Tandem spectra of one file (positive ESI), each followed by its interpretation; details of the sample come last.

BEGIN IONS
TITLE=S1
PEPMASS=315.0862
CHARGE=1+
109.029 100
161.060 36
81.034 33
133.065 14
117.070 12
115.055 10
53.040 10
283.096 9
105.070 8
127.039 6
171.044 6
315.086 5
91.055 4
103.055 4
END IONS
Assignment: Composition C17H15O6+; not identified further. CE 27.5.
Peak assignments: m/z 53.040 C4H5+; m/z 81.034 C5H5O+; m/z 91.055 C7H7+; m/z 103.055 C8H7+; m/z 105.070 C8H9+; m/z 109.029 C6H5O2+; m/z 115.055 C9H7+; m/z 117.070 C9H9+; m/z 127.039 C6H7O3+; m/z 133.065 C9H9O+; m/z 161.060 C10H9O2+; m/z 171.044 C11H7O2+; m/z 315.086 precursor

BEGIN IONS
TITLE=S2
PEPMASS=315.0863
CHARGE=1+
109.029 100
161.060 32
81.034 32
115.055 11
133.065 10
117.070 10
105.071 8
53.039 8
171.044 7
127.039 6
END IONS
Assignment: Composition C17H15O6+; not identified further. CE 27.5.
Peak assignments: m/z 53.039 C4H5+; m/z 81.034 C5H5O+; m/z 105.071 C8H9+; m/z 109.029 C6H5O2+; m/z 115.055 C9H7+; m/z 117.070 C9H9+; m/z 127.039 C6H7O3+; m/z 133.065 C9H9O+; m/z 161.060 C10H9O2+; m/z 171.044 C11H7O2+

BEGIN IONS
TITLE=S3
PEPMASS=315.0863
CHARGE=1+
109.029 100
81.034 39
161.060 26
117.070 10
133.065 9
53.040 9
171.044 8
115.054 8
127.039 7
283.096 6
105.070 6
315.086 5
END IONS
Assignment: Composition C17H15O6+; not identified further. CE 27.5.
Peak assignments: m/z 53.040 C4H5+; m/z 81.034 C5H5O+; m/z 105.070 C8H9+; m/z 109.029 C6H5O2+; m/z 115.054 C9H7+; m/z 117.070 C9H9+; m/z 127.039 C6H7O3+; m/z 133.065 C9H9O+; m/z 161.060 C10H9O2+; m/z 171.044 C11H7O2+; m/z 315.086 precursor

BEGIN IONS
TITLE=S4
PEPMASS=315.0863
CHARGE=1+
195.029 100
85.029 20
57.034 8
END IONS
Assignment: C17H15O6+; most likely C17H14O6 as [M+H]+. No structure assigned. CE 27.5.
Peak assignments: m/z 57.034 C3H5O+; m/z 85.029 C4H5O2+; m/z 195.029 C9H7O5+

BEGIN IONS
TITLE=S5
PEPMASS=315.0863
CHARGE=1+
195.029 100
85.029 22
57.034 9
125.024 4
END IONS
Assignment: C17H15O6+; most likely C17H14O6 as [M+H]+. No structure assigned. CE 27.5.
Peak assignments: m/z 57.034 C3H5O+; m/z 85.029 C4H5O2+; m/z 125.024 C6H5O3+; m/z 195.029 C9H7O5+

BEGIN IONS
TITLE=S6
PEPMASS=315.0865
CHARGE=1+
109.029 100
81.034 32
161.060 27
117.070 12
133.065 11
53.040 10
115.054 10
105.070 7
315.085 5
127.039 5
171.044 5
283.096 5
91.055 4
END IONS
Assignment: Composition C17H15O6+; not identified further. CE 27.5.
Peak assignments: m/z 53.040 C4H5+; m/z 81.034 C5H5O+; m/z 91.055 C7H7+; m/z 105.070 C8H9+; m/z 109.029 C6H5O2+; m/z 115.054 C9H7+; m/z 117.070 C9H9+; m/z 127.039 C6H7O3+; m/z 133.065 C9H9O+; m/z 161.060 C10H9O2+; m/z 171.044 C11H7O2+; m/z 315.085 precursor

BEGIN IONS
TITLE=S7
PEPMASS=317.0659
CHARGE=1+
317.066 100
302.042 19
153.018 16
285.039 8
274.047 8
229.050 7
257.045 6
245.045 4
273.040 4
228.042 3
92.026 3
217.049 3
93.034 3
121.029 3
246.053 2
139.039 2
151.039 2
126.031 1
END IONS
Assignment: Composition C16H13O7+; not identified further. CE 27.5.
Peak assignments: m/z 92.026 C6H4O+•; m/z 93.034 C6H5O+; m/z 121.029 C7H5O2+; m/z 139.039 C7H7O3+; m/z 151.039 C8H7O3+; m/z 153.018 C7H5O4+; m/z 217.049 C12H9O4+; m/z 228.042 C13H8O4+•; m/z 229.050 C13H9O4+; m/z 245.045 C13H9O5+; m/z 246.053 C13H10O5+•; m/z 257.045 C14H9O5+; m/z 273.040 C14H9O6+; m/z 274.047 C14H10O6+•; m/z 285.039 C15H9O6+; m/z 302.042 C15H10O7+•; m/z 317.066 precursor

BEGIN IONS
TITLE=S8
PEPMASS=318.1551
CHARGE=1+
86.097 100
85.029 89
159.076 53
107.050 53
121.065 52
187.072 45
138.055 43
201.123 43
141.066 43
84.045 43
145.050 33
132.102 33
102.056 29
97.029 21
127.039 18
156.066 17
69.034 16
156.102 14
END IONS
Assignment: Composition C14H24NO7+; not identified further. CE 27.5.
Peak assignments: m/z 69.034 C4H5O+; m/z 85.029 C4H5O2+; m/z 97.029 C5H5O2+; m/z 107.050 C7H7O+; m/z 121.065 C8H9O+; m/z 127.039 C6H7O3+; m/z 145.050 C6H9O4+; m/z 156.066 C7H10NO3+; m/z 156.102 C8H14NO2+

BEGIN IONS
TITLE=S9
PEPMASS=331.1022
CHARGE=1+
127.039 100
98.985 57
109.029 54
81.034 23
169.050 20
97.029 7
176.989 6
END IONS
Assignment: Composition C14H19O9+; not identified further. CE 27.5.
Peak assignments: m/z 81.034 C5H5O+; m/z 97.029 C5H5O2+; m/z 109.029 C6H5O2+; m/z 127.039 C6H7O3+; m/z 169.050 C8H9O4+
Candidates for C14H20O10 [M+H-H2O]+, with the chance of each: CC(=O)OCC1OC(O)C(OC(C)=O)C(OC(C)=O)C1OC(C)=O, p=18%; none of these, p=82%

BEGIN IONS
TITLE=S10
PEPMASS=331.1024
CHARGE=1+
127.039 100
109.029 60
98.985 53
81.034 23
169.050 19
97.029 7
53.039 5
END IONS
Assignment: Composition C14H19O9+; not identified further. CE 27.5.
Peak assignments: m/z 53.039 C4H5+; m/z 81.034 C5H5O+; m/z 97.029 C5H5O2+; m/z 109.029 C6H5O2+; m/z 127.039 C6H7O3+; m/z 169.050 C8H9O4+
Candidates for C14H20O10 [M+H-H2O]+, with the chance of each: CC(=O)OCC1OC(O)C(OC(C)=O)C(OC(C)=O)C1OC(C)=O, p=18%; none of these, p=82%

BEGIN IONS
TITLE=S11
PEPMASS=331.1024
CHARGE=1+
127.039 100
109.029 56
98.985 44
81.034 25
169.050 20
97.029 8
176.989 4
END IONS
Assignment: Composition C14H19O9+; not identified further. Likely class: Carboxylic acids and derivatives. CE 27.5.
Peak assignments: m/z 81.034 C5H5O+; m/z 97.029 C5H5O2+; m/z 109.029 C6H5O2+; m/z 127.039 C6H7O3+; m/z 169.050 C8H9O4+
Candidates for C14H20O10 [M+H-H2O]+, with the chance of each: CC(=O)OCC1OC(O)C(OC(C)=O)C(OC(C)=O)C1OC(C)=O, p=18%; none of these, p=82%

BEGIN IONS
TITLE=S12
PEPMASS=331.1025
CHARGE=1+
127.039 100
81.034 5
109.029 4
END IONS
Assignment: Composition C14H19O9+; not identified further. CE 27.5.
Peak assignments: m/z 81.034 C5H5O+; m/z 109.029 C6H5O2+; m/z 127.039 C6H7O3+
Candidates for C14H20O10 [M+H-H2O]+, with the chance of each: CC(=O)OCC1OC(O)C(OC(C)=O)C(OC(C)=O)C1OC(C)=O, p=18%; none of these, p=82%

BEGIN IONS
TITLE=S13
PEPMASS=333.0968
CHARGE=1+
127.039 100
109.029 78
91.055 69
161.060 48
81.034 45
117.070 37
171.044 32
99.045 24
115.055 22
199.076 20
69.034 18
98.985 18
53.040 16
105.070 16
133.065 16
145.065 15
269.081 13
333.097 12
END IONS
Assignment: Ion formula probably C17H17O7+. CE 27.5.
Peak assignments: m/z 53.040 C4H5+; m/z 69.034 C4H5O+; m/z 81.034 C5H5O+; m/z 91.055 C7H7+; m/z 99.045 C5H7O2+; m/z 105.070 C8H9+; m/z 109.029 C6H5O2+; m/z 115.055 C9H7+; m/z 117.070 C9H9+; m/z 127.039 C6H7O3+; m/z 133.065 C9H9O+; m/z 145.065 C10H9O+; m/z 161.060 C10H9O2+; m/z 171.044 C11H7O2+; m/z 199.076 C13H11O2+; m/z 269.081 C16H13O4+; m/z 333.097 precursor

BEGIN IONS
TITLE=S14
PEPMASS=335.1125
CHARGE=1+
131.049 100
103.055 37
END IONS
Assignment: Composition C17H19O7+; not identified further. Likely class: Cinnamic acids and derivatives. CE 27.5.
Peak assignments: m/z 103.055 C8H7+; m/z 131.049 C9H7O+

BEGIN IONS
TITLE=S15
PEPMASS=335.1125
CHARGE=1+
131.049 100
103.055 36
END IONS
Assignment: Composition C17H19O7+; not identified further. CE 27.5.
Peak assignments: m/z 103.055 C8H7+; m/z 131.049 C9H7O+

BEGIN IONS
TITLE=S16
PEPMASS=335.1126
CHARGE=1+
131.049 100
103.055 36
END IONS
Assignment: Composition C17H19O7+; not identified further. CE 27.5.
Peak assignments: m/z 103.055 C8H7+; m/z 131.049 C9H7O+

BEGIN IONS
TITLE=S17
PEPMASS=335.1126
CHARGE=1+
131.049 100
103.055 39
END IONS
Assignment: Composition C17H19O7+; not identified further. CE 27.5.
Peak assignments: m/z 103.055 C8H7+; m/z 131.049 C9H7O+

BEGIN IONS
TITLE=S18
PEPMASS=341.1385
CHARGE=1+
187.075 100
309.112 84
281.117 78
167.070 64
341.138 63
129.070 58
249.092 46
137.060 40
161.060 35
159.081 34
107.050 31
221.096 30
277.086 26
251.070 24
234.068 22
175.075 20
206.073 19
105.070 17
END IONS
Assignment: Composition C20H21O5+; not identified further. CE 27.5.
Peak assignments: m/z 105.070 C8H9+; m/z 107.050 C7H7O+; m/z 129.070 C10H9+; m/z 137.060 C8H9O2+; m/z 159.081 C11H11O+; m/z 161.060 C10H9O2+; m/z 167.070 C9H11O3+; m/z 175.075 C11H11O2+; m/z 187.075 C12H11O2+; m/z 206.073 C15H10O+•; m/z 221.096 C16H13O+; m/z 234.068 C16H10O2+•; m/z 249.092 C17H13O2+; m/z 251.070 C16H11O3+; m/z 277.086 C18H13O3+; m/z 281.117 C18H17O3+; m/z 309.112 C19H17O4+; m/z 341.138 precursor

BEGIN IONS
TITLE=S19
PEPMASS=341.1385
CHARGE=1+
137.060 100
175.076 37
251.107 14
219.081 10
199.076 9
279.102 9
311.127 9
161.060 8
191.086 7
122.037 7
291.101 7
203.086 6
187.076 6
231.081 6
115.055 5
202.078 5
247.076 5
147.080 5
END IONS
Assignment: Composition C20H21O5+; not identified further. CE 27.5.
Peak assignments: m/z 115.055 C9H7+; m/z 137.060 C8H9O2+; m/z 147.080 C10H11O+; m/z 161.060 C10H9O2+; m/z 175.076 C11H11O2+; m/z 187.076 C12H11O2+; m/z 191.086 C15H11+; m/z 199.076 C13H11O2+; m/z 203.086 C16H11+; m/z 219.081 C16H11O+; m/z 231.081 C17H11O+; m/z 247.076 C17H11O2+; m/z 251.107 C17H15O2+; m/z 279.102 C18H15O3+

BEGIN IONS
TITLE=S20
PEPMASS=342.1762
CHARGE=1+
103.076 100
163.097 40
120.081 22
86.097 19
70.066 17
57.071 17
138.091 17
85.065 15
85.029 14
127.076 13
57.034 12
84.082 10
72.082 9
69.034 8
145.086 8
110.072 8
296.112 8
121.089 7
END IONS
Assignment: Composition C13H28NO9+; not identified further. CE 27.5.
Peak assignments: m/z 57.034 C3H5O+; m/z 57.071 C4H9+; m/z 69.034 C4H5O+; m/z 85.029 C4H5O2+; m/z 85.065 C5H9O+; m/z 103.076 C5H11O2+; m/z 127.076 C7H11O2+; m/z 145.086 C7H13O3+; m/z 163.097 C7H15O4+

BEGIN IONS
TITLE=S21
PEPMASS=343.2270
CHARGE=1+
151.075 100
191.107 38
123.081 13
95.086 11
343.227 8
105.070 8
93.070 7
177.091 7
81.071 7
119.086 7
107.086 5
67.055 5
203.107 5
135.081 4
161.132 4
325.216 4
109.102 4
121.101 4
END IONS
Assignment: Composition C22H31O3+; not identified further. CE 27.5.
Peak assignments: m/z 67.055 C5H7+; m/z 81.071 C6H9+; m/z 93.070 C7H9+; m/z 95.086 C7H11+; m/z 105.070 C8H9+; m/z 107.086 C8H11+; m/z 109.102 C8H13+; m/z 119.086 C9H11+; m/z 121.101 C9H13+; m/z 123.081 C8H11O+; m/z 135.081 C9H11O+; m/z 151.075 C9H11O2+; m/z 161.132 C12H17+; m/z 177.091 C11H13O2+; m/z 191.107 C12H15O2+; m/z 203.107 C13H15O2+; m/z 325.216 C22H29O2+; m/z 343.227 precursor

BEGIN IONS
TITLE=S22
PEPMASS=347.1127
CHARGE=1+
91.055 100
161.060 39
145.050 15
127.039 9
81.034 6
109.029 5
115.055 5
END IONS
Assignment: Ion formula probably C18H19O7+. CE 27.5.
Peak assignments: m/z 81.034 C5H5O+; m/z 91.055 C7H7+; m/z 109.029 C6H5O2+; m/z 115.055 C9H7+; m/z 127.039 C6H7O3+; m/z 145.050 C6H9O4+; m/z 161.060 C10H9O2+

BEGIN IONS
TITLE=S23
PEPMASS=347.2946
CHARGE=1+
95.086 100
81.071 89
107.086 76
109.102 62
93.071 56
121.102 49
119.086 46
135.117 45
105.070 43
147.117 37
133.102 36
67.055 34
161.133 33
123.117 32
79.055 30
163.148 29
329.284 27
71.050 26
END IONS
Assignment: Composition C23H39O2+; not identified further. CE 27.5.
Peak assignments: m/z 67.055 C5H7+; m/z 71.050 C4H7O+; m/z 79.055 C6H7+; m/z 81.071 C6H9+; m/z 93.071 C7H9+; m/z 95.086 C7H11+; m/z 105.070 C8H9+; m/z 107.086 C8H11+; m/z 109.102 C8H13+; m/z 119.086 C9H11+; m/z 121.102 C9H13+; m/z 123.117 C9H15+; m/z 133.102 C10H13+; m/z 135.117 C10H15+; m/z 147.117 C11H15+; m/z 161.133 C12H17+; m/z 163.148 C12H19+; m/z 329.284 C23H37O+

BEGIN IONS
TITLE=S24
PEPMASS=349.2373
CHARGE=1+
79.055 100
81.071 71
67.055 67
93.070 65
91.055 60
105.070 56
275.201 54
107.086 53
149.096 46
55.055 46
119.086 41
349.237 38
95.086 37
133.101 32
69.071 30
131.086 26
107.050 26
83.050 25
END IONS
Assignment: Composition C21H33O4+; not identified further. CE 27.5.
Peak assignments: m/z 55.055 C4H7+; m/z 67.055 C5H7+; m/z 69.071 C5H9+; m/z 79.055 C6H7+; m/z 81.071 C6H9+; m/z 83.050 C5H7O+; m/z 91.055 C7H7+; m/z 93.070 C7H9+; m/z 95.086 C7H11+; m/z 105.070 C8H9+; m/z 107.050 C7H7O+; m/z 107.086 C8H11+; m/z 119.086 C9H11+; m/z 131.086 C10H11+; m/z 133.101 C10H13+; m/z 149.096 C10H13O+; m/z 275.201 C18H27O2+; m/z 349.237 precursor
Candidates for C21H34O5 [M+H-H2O]+, with the chance of each: CCC=CCC1C(=O)C=CC1CCCCCCCC(=O)OCC(O)CO, p=38%; none of these, p=62%

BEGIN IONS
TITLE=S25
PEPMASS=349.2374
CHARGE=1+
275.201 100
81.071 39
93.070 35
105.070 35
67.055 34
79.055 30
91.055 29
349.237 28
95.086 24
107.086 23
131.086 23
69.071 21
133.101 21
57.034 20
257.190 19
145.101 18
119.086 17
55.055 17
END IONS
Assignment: Composition C21H33O4+; not identified further. CE 27.5.
Peak assignments: m/z 55.055 C4H7+; m/z 57.034 C3H5O+; m/z 67.055 C5H7+; m/z 69.071 C5H9+; m/z 79.055 C6H7+; m/z 81.071 C6H9+; m/z 91.055 C7H7+; m/z 93.070 C7H9+; m/z 95.086 C7H11+; m/z 105.070 C8H9+; m/z 107.086 C8H11+; m/z 119.086 C9H11+; m/z 131.086 C10H11+; m/z 133.101 C10H13+; m/z 145.101 C11H13+; m/z 257.190 C18H25O+; m/z 275.201 C18H27O2+; m/z 349.237 precursor
Candidates for C21H34O5 [M+H-H2O]+, with the chance of each: CCC=CCC1C(=O)C=CC1CCCCCCCC(=O)OCC(O)CO, p=38%; none of these, p=62%

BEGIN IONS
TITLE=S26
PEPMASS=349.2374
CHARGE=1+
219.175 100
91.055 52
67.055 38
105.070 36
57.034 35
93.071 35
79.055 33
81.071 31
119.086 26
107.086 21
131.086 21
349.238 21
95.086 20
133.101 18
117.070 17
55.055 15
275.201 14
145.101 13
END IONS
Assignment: Composition C21H33O4+; not identified further. CE 27.5.
Peak assignments: m/z 55.055 C4H7+; m/z 57.034 C3H5O+; m/z 67.055 C5H7+; m/z 79.055 C6H7+; m/z 81.071 C6H9+; m/z 91.055 C7H7+; m/z 93.071 C7H9+; m/z 95.086 C7H11+; m/z 105.070 C8H9+; m/z 107.086 C8H11+; m/z 117.070 C9H9+; m/z 119.086 C9H11+; m/z 131.086 C10H11+; m/z 133.101 C10H13+; m/z 145.101 C11H13+; m/z 219.175 C15H23O+; m/z 275.201 C18H27O2+; m/z 349.238 precursor

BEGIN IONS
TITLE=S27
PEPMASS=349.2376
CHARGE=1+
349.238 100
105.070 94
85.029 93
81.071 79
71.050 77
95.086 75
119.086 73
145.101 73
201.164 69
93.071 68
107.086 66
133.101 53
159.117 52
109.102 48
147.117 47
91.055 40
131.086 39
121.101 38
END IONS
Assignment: Composition C21H33O4+; not identified further. CE 27.5.
Peak assignments: m/z 71.050 C4H7O+; m/z 81.071 C6H9+; m/z 85.029 C4H5O2+; m/z 91.055 C7H7+; m/z 93.071 C7H9+; m/z 95.086 C7H11+; m/z 105.070 C8H9+; m/z 107.086 C8H11+; m/z 109.102 C8H13+; m/z 119.086 C9H11+; m/z 121.101 C9H13+; m/z 131.086 C10H11+; m/z 133.101 C10H13+; m/z 145.101 C11H13+; m/z 147.117 C11H15+; m/z 159.117 C12H15+; m/z 201.164 C15H21+; m/z 349.238 precursor

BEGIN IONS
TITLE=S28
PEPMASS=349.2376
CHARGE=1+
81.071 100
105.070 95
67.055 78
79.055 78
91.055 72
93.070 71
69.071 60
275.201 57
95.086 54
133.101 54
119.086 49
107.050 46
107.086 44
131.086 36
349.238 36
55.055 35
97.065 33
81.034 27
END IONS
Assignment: Composition C21H33O4+; not identified further. CE 27.5.
Peak assignments: m/z 55.055 C4H7+; m/z 67.055 C5H7+; m/z 69.071 C5H9+; m/z 79.055 C6H7+; m/z 81.034 C5H5O+; m/z 81.071 C6H9+; m/z 91.055 C7H7+; m/z 93.070 C7H9+; m/z 95.086 C7H11+; m/z 97.065 C6H9O+; m/z 105.070 C8H9+; m/z 107.050 C7H7O+; m/z 107.086 C8H11+; m/z 119.086 C9H11+; m/z 131.086 C10H11+; m/z 133.101 C10H13+; m/z 275.201 C18H27O2+; m/z 349.238 precursor
Candidates for C21H34O5 [M+H-H2O]+, with the chance of each: CCC=CCC1C(=O)C=CC1CCCCCCCC(=O)OCC(O)CO, p=38%; none of these, p=62%

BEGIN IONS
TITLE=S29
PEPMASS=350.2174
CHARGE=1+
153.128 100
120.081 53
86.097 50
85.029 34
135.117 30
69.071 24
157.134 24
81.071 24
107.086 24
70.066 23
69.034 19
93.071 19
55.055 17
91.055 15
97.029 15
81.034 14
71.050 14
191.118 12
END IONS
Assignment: Composition C16H32NO7+; not identified further. CE 27.5.
Peak assignments: m/z 55.055 C4H7+; m/z 69.034 C4H5O+; m/z 69.071 C5H9+; m/z 71.050 C4H7O+; m/z 81.034 C5H5O+; m/z 81.071 C6H9+; m/z 85.029 C4H5O2+; m/z 91.055 C7H7+; m/z 93.071 C7H9+; m/z 97.029 C5H5O2+; m/z 107.086 C8H11+; m/z 135.117 C10H15+; m/z 153.128 C10H17O+

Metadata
Study organism: Arundina graminifolia
MS platform: Q Exactive
Dataset: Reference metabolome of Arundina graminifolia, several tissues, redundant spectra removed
